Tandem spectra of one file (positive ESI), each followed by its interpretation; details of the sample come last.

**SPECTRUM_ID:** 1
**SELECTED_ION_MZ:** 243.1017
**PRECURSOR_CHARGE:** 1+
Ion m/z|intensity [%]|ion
91.0546|4.06|C7H7+
105.0443|2.30|
107.0533|2.44|
107.0856|2.67|
115.0519|2.94|
117.0351|2.25|
118.0414|5.41|
119.0490|3.70|
121.0665|4.02|
129.0698|5.89|C10H9+
134.0359|2.42|
141.0688|7.38|
145.0276|2.24|
149.0606|5.34|C9H9O2+ loss of C6H6O
150.0649|2.49|
152.0607|2.42|
153.0697|29.47|C12H9+ loss of C3H6O3
154.0752|4.29|
155.0857|32.03|C12H11+ loss of C3H4O3
156.0884|4.02|
165.0361|3.76|
165.0701|100.00|C13H9+ loss of C2H6O3
166.0744|13.26|
168.0579|8.00|
169.0502|3.20|
181.0635|13.67|
182.0716|11.38|
183.0800|46.73|C13H11O+ loss of C2H4O2
184.0859|5.93|
185.0858|2.15|
193.0752|15.53|
194.0779|2.94|
210.0657|2.67|
211.0748|34.79|C14H11O2+ loss of CH4O
212.0824|6.16|
228.0779|10.97|C14H12O3+•
END
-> Likely formula C15H14O3 ([M+H]+, ion C15H15O3+). RT 214 s.

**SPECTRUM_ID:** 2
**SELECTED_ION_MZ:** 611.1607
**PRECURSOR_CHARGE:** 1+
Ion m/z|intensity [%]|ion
311.0550|26.00|C17H11O6+
323.0551|26.66|C18H11O6+
341.0655|100.00|C18H13O7+
342.0692|20.47|
353.0656|67.68|C19H13O7+
354.0691|15.55|
365.0656|28.64|
371.0760|71.14|C19H15O8+
372.0800|14.69|
377.0657|13.22|
381.0966|11.32|C21H17O7+
395.0762|96.00|
396.0798|22.89|
407.0764|39.36|
408.0798|10.55|
419.0764|37.33|
425.0869|61.91|
426.0901|16.03|
437.0872|57.57|
438.0900|15.27|
443.0969|42.24|C22H19O10+
444.1006|11.46|
455.0973|66.99|
456.1004|17.87|
473.1071|98.49|C23H21O11+
474.1108|23.16|
479.0970|15.31|C25H19O10+
491.1145|25.20|
497.1079|30.81|C25H21O11+
515.1182|22.17|C25H23O12+ loss of C2H8O4
521.1079|12.46|C27H21O11+ loss of H10O5
527.1183|13.96|C26H23O12+ loss of CH8O4
539.1177|25.63|C27H23O12+ loss of H8O4
557.1282|30.10|C27H25O13+ loss of 3 H2O
575.1390|26.51|C27H27O14+ loss of 2 H2O
593.1492|13.82|C27H29O15+ loss of H2O
END
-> Ion formula C27H31O16+; adduct and structure open. RT 192 s.

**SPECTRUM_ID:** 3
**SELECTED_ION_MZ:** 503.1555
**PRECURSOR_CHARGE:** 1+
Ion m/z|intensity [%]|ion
119.0489|8.42|C8H7O+
128.0731|2.80|
137.0587|5.24|
138.0558|2.17|
139.0407|2.23|
147.0439|100.00|C9H7O2+
148.0468|13.55|
149.0984|2.25|
151.0397|3.47|
153.1278|2.02|
159.0557|2.25|
177.0548|12.85|C10H9O3+
179.0679|3.93|
193.0524|5.11|
195.0797|5.07|C14H11O+
197.0792|2.04|
203.0771|2.10|
207.0613|2.04|
225.1013|2.23|
260.0888|2.48|
261.0969|5.43|C11H17O7+
265.1520|3.85|
273.1162|2.88|
313.1174|2.38|
315.1133|2.40|
350.1636|2.73|
373.1875|2.76|
501.1576|2.15|
END
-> Ion formula C25H27O11+; adduct and structure open. Class: Cinnamic acids and derivatives. RT 188 s.

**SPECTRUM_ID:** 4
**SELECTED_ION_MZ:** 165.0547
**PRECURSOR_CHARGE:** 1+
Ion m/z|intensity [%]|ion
65.0397|2.11|
91.0543|72.27|C7H7+ loss of C2H2O3
92.0574|4.87|
95.0489|7.00|C6H7O+ loss of C3H2O2
103.0544|6.82|C8H7+ loss of CH2O3
105.0450|4.04|
118.0428|2.01|
119.0491|100.00|C8H7O+ loss of CH2O2
120.0533|7.51|
131.0488|2.13|
147.0444|58.01|C9H7O2+ loss of H2O
148.0472|4.38|
END
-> Ion formula C9H9O3+; adduct and structure open. Class: Cinnamic acids and derivatives. RT 194 s.

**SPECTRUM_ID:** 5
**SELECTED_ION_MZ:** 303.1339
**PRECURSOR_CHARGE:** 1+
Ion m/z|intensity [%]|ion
86.0970|7.71|C5H12N+
110.0600|3.89|
120.0445|7.36|C7H6NO+
124.0755|2.76|
134.0610|3.00|
140.0710|2.15|
141.0778|5.02|
142.0863|6.29|C7H12NO2+
143.1180|10.50|
162.0550|100.00|C9H8NO2+
163.0590|10.46|
END
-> Ion formula C16H19N2O4+; adduct and structure open. RT 209 s.

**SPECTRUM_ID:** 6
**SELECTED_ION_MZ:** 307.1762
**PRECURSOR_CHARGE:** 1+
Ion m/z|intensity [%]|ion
114.1026|3.01|C5H12N3+ (piece *CCCCN=C(N)N)
117.0337|5.06|C8H5O+
145.0284|38.23|C9H5O2+
146.0319|4.30|
149.0599|5.19|C9H9O2+ (piece *C=Cc1ccc(O)c(OC)c1)
177.0547|100.00|C10H9O3+ feruloyl acylium
178.0581|10.26|
248.1284|3.73|C14H18NO3+ (piece *CCCCNC(=O)C=Cc1ccc(O)c(OC)c1)
307.1770|6.73|precursor
END
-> Level 2: Feruloyl agmatine | C15H22N4O3 | [M+H]+ | COc1cc(C=CC(=O)NCCCCN=C(N)N)ccc1O. RT 191 s.

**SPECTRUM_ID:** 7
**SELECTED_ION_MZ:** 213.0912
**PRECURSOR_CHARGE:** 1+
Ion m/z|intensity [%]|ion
91.0547|100.00|C7H7+
105.0695|4.59|C8H9+
107.0492|22.99|C7H7O+
119.0503|52.59|
120.0568|41.48|C8H8O+•
121.0287|6.45|C7H5O2+ loss of C7H8
128.0606|9.68|
129.0683|5.92|
131.0500|5.09|C9H7O+ loss of C5H6O
133.1024|5.55|
141.0686|9.13|
142.0805|5.90|
144.0560|7.54|
145.0660|5.26|
151.0409|4.70|
152.0622|87.16|C12H8+•
153.0676|14.11|
157.0662|11.32|
165.0701|85.35|C13H9+ loss of CH4O2
166.0766|38.99|
167.0852|47.24|C13H11+ loss of CH2O2
168.0887|7.30|
169.0634|18.15|
170.0736|6.95|
176.0618|36.74|C14H8+•
177.0695|50.10|C14H9+ loss of 2 H2O
178.0773|9.48|
179.0606|8.59|
181.0657|9.83|C13H9O+ loss of CH4O
183.0802|6.16|C13H11O+ loss of CH2O
194.0734|29.49|C14H10O+•
195.0803|24.89|C14H11O+ loss of H2O
197.0607|10.05|C13H9O2+ loss of CH4
198.0696|8.33|
211.1304|5.44|
213.0888|9.85|precursor
END
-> Likely formula C14H12O2 ([M+H]+, ion C14H13O2+). RT 206 s.
Ranked candidates for C14H12O2 [M+H]+: 3-[(E)-2-(4-hydroxyphenyl)ethenyl]phenol, Oc1ccc(C=Cc2cccc(O)c2)cc1 8% | stilbene-4,4'-diol, Oc1ccc(C=Cc2ccc(O)cc2)cc1 7% | other 85%

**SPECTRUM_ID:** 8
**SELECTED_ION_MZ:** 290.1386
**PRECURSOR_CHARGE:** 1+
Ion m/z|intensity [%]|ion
131.0501|2.74|
136.0634|2.16|
144.0804|11.71|C10H10N+
147.0431|2.25|
160.0754|14.82|C10H10NO+
162.0568|2.19|
176.0729|2.36|
188.0711|61.33|C11H10NO2+
189.0741|9.09|
190.0845|4.90|
192.0686|3.48|
203.0573|17.58|C11H9NO3+•
204.0643|5.49|
218.0810|100.00|C12H12NO3+ loss of C4H8O
219.0856|10.22|
225.0778|2.98|
229.0869|2.14|
232.0989|5.04|
240.1019|12.59|C15H14NO2+ loss of CH6O2
241.1062|3.11|
242.0815|27.00|C14H12NO3+ loss of C2H8O
243.0839|3.26|
257.1038|6.22|
272.1277|43.46|C16H18NO3+ loss of H2O
273.1309|6.99|
290.1388|23.47|precursor
END
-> Likely formula C16H19NO4 ([M+H]+, ion C16H20NO4+). RT 187 s.
Ranked candidates for C16H19NO4 [M+H]+: Balfourodine, COc1cccc2c(=O)c3c(n(C)c12)OC(C(C)(C)O)C3 12% | COc1cccc2c3c(c(=O)n(C)c12)CC(C(C)(C)O)O3 12% | COc1c2c(nc3c(OC)cccc13)OC(C)(C)C(O)C2 7% | COc1c2c(nc3c(OC)cccc13)OC(C(C)(C)O)C2 4% | other 65%

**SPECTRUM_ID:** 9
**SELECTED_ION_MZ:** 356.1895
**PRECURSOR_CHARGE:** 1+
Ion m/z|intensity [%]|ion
105.0696|6.54|C8H9+
107.0854|7.35|C8H11+
111.0267|10.12|C6H7S+
111.0807|13.81|C7H11O+
119.0863|8.58|C9H11+
121.1023|10.60|
125.0416|4.93|C7H9S+
133.1014|14.23|C10H13+
135.0798|7.18|C9H11O+
135.1176|11.97|C10H15+
137.0968|8.34|C9H13O+
139.0387|17.31|C7H7O3+
145.1006|10.89|C11H13+
147.0812|18.21|C10H11O+
147.1164|12.27|C11H15+
153.1292|8.40|
157.1013|8.98|C12H13+
159.1162|8.79|C12H15+
161.0954|9.18|C11H13O+
167.1073|7.50|C10H15O2+
173.1333|6.70|C13H17+
175.1129|8.28|
175.1479|9.52|C13H19+
177.1277|9.23|C12H17O+
187.1483|8.24|C14H19+
189.1635|6.20|C14H21+
197.1304|7.39|
199.1476|5.30|C15H19+
215.1436|22.63|C15H19O+
216.1491|6.70|
217.1590|100.00|C15H21O+
218.1617|16.20|
231.1190|5.82|
249.1307|24.34|C15H21OS+
321.1514|9.30|C18H25O3S+ loss of H2O + NH3
338.1801|9.25|
END
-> Ion formula C18H30NO4S+; adduct and structure open. RT 218 s.

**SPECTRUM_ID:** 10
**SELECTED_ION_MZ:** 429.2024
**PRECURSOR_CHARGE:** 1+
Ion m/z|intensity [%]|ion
72.0815|12.96|C4H10N+
110.0237|37.77|C5H4NO2+
111.0259|2.15|
128.0342|5.90|C5H6NO3+
128.0712|12.45|C6H10NO2+
137.0586|2.50|
142.0864|8.05|C7H12NO2+
147.0443|3.83|
152.0706|100.00|C8H10NO2+
153.0743|7.76|
169.0972|56.20|C8H13N2O2+
170.0817|34.42|C8H12NO3+
171.0848|4.07|
183.0822|2.73|
187.1082|3.00|
188.0919|20.15|C8H14NO4+
189.0954|2.25|
211.0754|5.85|C14H11O2+
228.0777|5.59|
235.0769|4.14|
242.0941|15.30|C15H14O3+•
243.1008|8.61|C15H15O3+
253.0857|2.84|
263.0700|2.90|
267.1033|6.99|
295.0971|8.48|C18H15O4+
322.1083|2.03|
323.0926|6.62|
393.1804|2.57|
394.1650|6.49|C23H24NO5+ loss of H2O + NH3
411.1925|8.71|C23H27N2O5+ loss of H2O
412.1801|4.15|
429.2022|14.77|precursor
END
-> Likely formula C23H28N2O6 ([M+H]+, ion C23H29N2O6+). RT 189 s.

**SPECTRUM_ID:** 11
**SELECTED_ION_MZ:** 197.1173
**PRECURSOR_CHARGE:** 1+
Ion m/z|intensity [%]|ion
67.0532|5.16|
71.0490|11.76|C4H7O+
79.0535|6.81|C6H7+
81.0706|22.11|C6H9+
83.0493|8.54|C5H7O+
91.0543|29.49|C7H7+
93.0704|9.20|C7H9+
95.0496|32.71|C6H7O+
95.0858|7.78|C7H11+
97.0661|5.69|
105.0700|32.67|C8H9+ loss of C3H8O3
107.0522|5.01|
107.0855|13.42|C8H11+ loss of C3H6O3
109.0646|36.23|C7H9O+ loss of C4H8O2
109.1013|55.37|C8H13+ loss of C3H4O3
113.0595|28.20|C6H9O2+ loss of C5H8O
117.0697|9.58|C9H9+ loss of C2H8O3
118.0782|5.54|
119.0682|5.75|
119.0858|25.59|C9H11+ loss of C2H6O3
121.0658|6.96|
121.1010|5.30|C9H13+ loss of C2H4O3
122.0724|41.06|C8H10O+•
123.0800|16.59|C8H11O+ loss of C3H6O2
123.1152|10.55|
133.1013|59.86|C10H13+ loss of CH2O2 + H2O
135.0801|6.37|C9H11O+ loss of C2H6O2
137.0587|8.54|
137.0965|100.00|C9H13O+ loss of C2H4O2
138.1006|6.57|
142.0775|4.98|
143.0810|6.28|
151.1128|24.52|C10H15O+ loss of CH2O2
155.0716|6.93|
161.0961|7.31|C11H13O+ loss of 2 H2O
179.1070|13.11|C11H15O2+ loss of H2O
END
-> Likely formula C11H16O3 ([M+H]+, ion C11H17O3+). RT 224 s.
Ranked candidates for C11H16O3 [M+H]+: Loliolide, CC1(C)CC(O)CC2(C)OC(=O)C=C12 17% | 2-[(1S)-2,2,4-trimethyl-5-oxocyclohex-3-en-1-yl]acetic acid, CC1=CC(C)(C)C(CC(=O)O)CC1=O 7% | 2-(2,6,6-trimethyl-4-oxocyclohex-2-en-1-yl)acetic acid, CC1=CC(=O)CC(C)(C)C1CC(=O)O 7% | 4,4,7a-trimethyl-3,3a,6,7-tetrahydro-1-benzofuran-2,5-dione, CC12CCC(=O)C(C)(C)C1CC(=O)O2 4% | other 65%

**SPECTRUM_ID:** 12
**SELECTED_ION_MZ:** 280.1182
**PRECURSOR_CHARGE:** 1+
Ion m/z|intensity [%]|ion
89.0397|3.56|
117.0339|25.44|C8H5O+
118.0368|3.66|
134.0355|3.55|
137.0599|18.64|C8H9O2+
139.0387|25.76|C7H7O3+
145.0282|92.29|C9H5O2+
146.0322|7.70|
149.0601|22.52|C9H9O2+
150.0636|3.75|
177.0550|100.00|C10H9O3+
178.0578|7.86|
END
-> Ion formula C14H18NO5+; adduct and structure open. RT 217 s.

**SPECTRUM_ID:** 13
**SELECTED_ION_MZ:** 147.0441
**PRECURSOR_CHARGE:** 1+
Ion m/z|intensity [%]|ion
65.0386|9.44|C5H5+ loss of C4H2O2
79.0541|2.26|
91.0282|4.72|
91.0546|100.00|C7H7+ loss of C2O2
92.0557|8.54|
93.0694|2.53|
95.0486|2.89|
101.0389|3.49|
103.0529|4.87|
105.0443|6.07|
105.0686|8.03|
115.0546|6.79|
116.0618|3.10|
117.0687|6.79|
118.0422|5.59|
119.0492|43.63|C8H7O+ loss of CO
119.0860|2.29|
120.0520|4.00|
121.0397|2.59|
128.0520|8.54|
129.0461|11.72|
130.0768|3.46|
131.0831|2.89|
147.0434|8.93|precursor
END
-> Ion formula C9H7O2+; adduct and structure open. RT 194 s.

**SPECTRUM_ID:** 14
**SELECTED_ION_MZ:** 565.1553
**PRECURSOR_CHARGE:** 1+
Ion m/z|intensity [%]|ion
271.0605|3.88|
283.0605|49.15|C16H11O5+
284.0640|9.20|
295.0607|3.83|
309.0762|3.12|
313.0709|100.00|C17H13O6+
314.0746|19.07|
315.0764|2.65|
323.0914|7.04|C19H15O5+
337.0710|48.39|C19H13O6+
338.0747|10.57|
349.0711|8.69|
351.0861|4.74|C20H15O6+
361.0708|6.95|
367.0817|21.97|C20H15O7+
368.0852|5.18|
379.0817|27.56|
380.0848|6.81|
397.0922|33.94|C21H17O8+
398.0955|8.86|
415.1024|28.69|C21H19O9+
416.1059|6.81|
433.1132|23.24|C21H21O10+
434.1169|6.11|
END
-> Likely formula C26H28O14 ([M+H]+, ion C26H29O14+). RT 221 s.
Ranked candidates for C26H28O14 [M+H]+: O=c1cc(-c2ccc(O)cc2)oc2c(C3OC(CO)C(O)C(O)C3OC3OCC(O)C(O)C3O)c(O)cc(O)c12 34% | Isovitexin 2''-O-arabinoside, O=c1cc(-c2ccc(O)cc2)oc2cc(O)c(C3OC(CO)C(O)C(O)C3OC3OCC(O)C(O)C3O)c(O)c12 13% | other 53%

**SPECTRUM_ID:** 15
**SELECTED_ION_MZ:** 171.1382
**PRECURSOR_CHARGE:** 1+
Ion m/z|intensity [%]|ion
69.0702|5.76|C5H9+
73.0633|7.02|
77.0382|10.12|C6H5+ loss of C4H14O2
79.0546|53.96|C6H7+ loss of C4H12O2
81.0703|100.00|C6H9+ loss of C4H10O2
82.0735|16.26|
85.0675|8.79|
91.0562|47.68|
93.0686|18.09|
95.0491|14.99|
95.0847|8.92|C7H11+ loss of C3H8O2
97.0642|8.79|C6H9O+ loss of C4H10O
105.0436|28.39|
105.0697|20.43|C8H9+ loss of C2H10O2
107.0865|61.38|C8H11+ loss of C2H8O2
109.1022|9.61|C8H13+ loss of C2H6O2
111.0799|8.29|C7H11O+ loss of C3H8O
119.0599|8.79|
119.0855|6.64|C9H11+ loss of CH8O2
123.1167|21.31|C9H15+ loss of CH4O2
135.1168|32.69|C10H15+ loss of 2 H2O
141.1299|18.41|
142.0721|4.74|
144.0938|4.55|
153.1284|8.79|C10H17O+ loss of H2O
END
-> Ion formula C10H19O2+; adduct and structure open. RT 202 s.

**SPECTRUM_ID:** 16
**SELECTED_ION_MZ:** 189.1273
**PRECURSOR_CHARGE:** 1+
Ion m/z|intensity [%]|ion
79.0551|5.84|C6H7+
81.0706|16.92|C6H9+
91.0542|30.69|C7H7+ loss of C6H10O
105.0448|8.55|
105.0698|40.43|C8H9+ loss of C5H8O
109.1021|8.58|C8H13+ loss of C5H4O
115.0539|30.52|C9H7+ loss of C4H10O
116.0603|12.17|
117.0696|25.22|C9H9+ loss of C4H8O
119.0859|37.43|C9H11+ loss of C4H6O
120.0903|6.82|
123.1180|17.94|
128.0623|18.59|C10H8+•
129.0693|26.83|C10H9+ loss of C3H8O
130.0769|30.30|C10H10+•
131.0845|53.42|
132.0910|14.23|
133.1005|10.83|C10H13+ loss of C3H4O
141.0703|86.33|C11H9+ loss of C2H8O
142.0759|15.03|
143.0841|10.80|
144.0575|5.96|
145.0641|10.74|C10H9O+ loss of C3H8
145.1014|20.29|C11H13+ loss of C2H4O
147.0790|10.68|
147.1163|25.93|C11H15+ loss of C2H2O
148.1216|7.57|
155.0636|6.42|
155.0851|28.52|C12H11+ loss of CH6O
156.0936|100.00|C12H12+•
157.1011|8.85|C12H13+ loss of CH4O
159.0801|69.78|C11H11O+ loss of C2H6
160.0857|9.77|
171.1165|29.64|C13H15+ loss of H2O
174.1037|16.00|C12H14O+•
189.1270|12.29|precursor
END
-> Ion formula C13H17O+; adduct and structure open. RT 193 s.

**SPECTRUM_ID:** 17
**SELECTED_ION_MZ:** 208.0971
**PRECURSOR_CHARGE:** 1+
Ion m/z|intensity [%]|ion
89.0389|21.41|C7H5+
90.0412|3.22|
91.0548|16.26|C7H7+
93.0706|4.22|C7H9+
105.0425|4.65|
105.0707|6.60|C8H9+
106.0385|3.11|
107.0498|7.14|C7H7O+
107.0863|6.63|C8H11+
109.0643|3.41|
115.0538|3.82|
117.0335|81.25|C8H5O+ loss of C3H9NO2
118.0391|4.29|
119.0501|10.59|C8H7O+ loss of C3H7NO2
121.0286|3.19|
121.0654|5.43|C8H9O+ loss of C3H5NO2
130.0772|4.39|
131.0828|6.84|
132.0202|3.33|
133.1007|3.36|
134.0357|21.64|C8H6O2+•
135.0425|11.84|
136.0505|13.10|
145.0283|100.00|C9H5O2+ loss of C2H9NO
145.1017|8.31|
146.0320|12.87|
147.0444|10.42|C9H7O2+ loss of C2H7NO
148.0510|3.09|
149.0215|5.33|
149.0595|55.27|C9H9O2+ loss of C2H5NO
149.0959|10.69|C10H13O+ loss of CHNO2
151.0792|3.55|
162.0320|5.89|
163.0394|15.78|C9H7O3+ loss of C2H7N
177.0540|55.81|C10H9O3+ loss of CH5N
178.0567|6.65|
END
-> Ion formula C11H14NO3+; adduct and structure open. RT 197 s.

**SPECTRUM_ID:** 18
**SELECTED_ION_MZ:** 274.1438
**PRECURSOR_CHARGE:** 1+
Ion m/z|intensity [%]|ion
144.0806|35.60|C10H10N+
145.0840|4.09|
146.0599|3.21|
160.0755|2.48|
172.0758|71.73|C11H10NO+
173.0794|8.23|
174.0909|4.20|C11H12NO+
176.0707|6.35|C10H10NO2+ loss of C6H10O
187.0627|2.13|
188.0705|4.74|C11H10NO2+ loss of C5H10O
190.0864|2.55|
196.1123|2.62|
198.0918|2.00|
200.0708|2.96|
202.0863|100.00|C12H12NO2+ loss of C4H8O
203.0897|10.95|
209.0835|3.72|
212.0700|2.13|
216.1014|4.27|C13H14NO2+ loss of C3H6O
224.1072|21.89|C15H14NO+ loss of CH6O2
225.1113|4.53|
226.0863|41.46|C14H12NO2+ loss of C2H8O
227.0898|6.61|
241.1096|7.11|
256.1331|63.92|C16H18NO2+ loss of H2O
257.1360|9.75|
274.1439|19.58|precursor
END
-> Likely formula C16H19NO3 ([M+H]+, ion C16H20NO3+). RT 197 s.
Ranked candidates: COc1c(CC2OC2(C)C)c(=O)n(C)c2ccccc12 as [M+H]+ 14% | Edulinine, COc1c(CC(O)C(C)(C)O)c(=O)n(C)c2ccccc12 as [M+H-H2O]+ 11% | Orijanone, COc1c(CC(=O)C(C)C)c(=O)n(C)c2ccccc12 as [M+H]+ 11% | COc1c2c(nc3c(C)cccc13)OC(C(C)(C)O)C2 as [M+H]+ (in silico) 6% | other 58%

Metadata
Source given for the study: food metagenome
Mass spectrometer: maXis
Run details: extract: ethanol; method: dilution 1x
Study: GFOP - Food - Plate16 fruit/veg
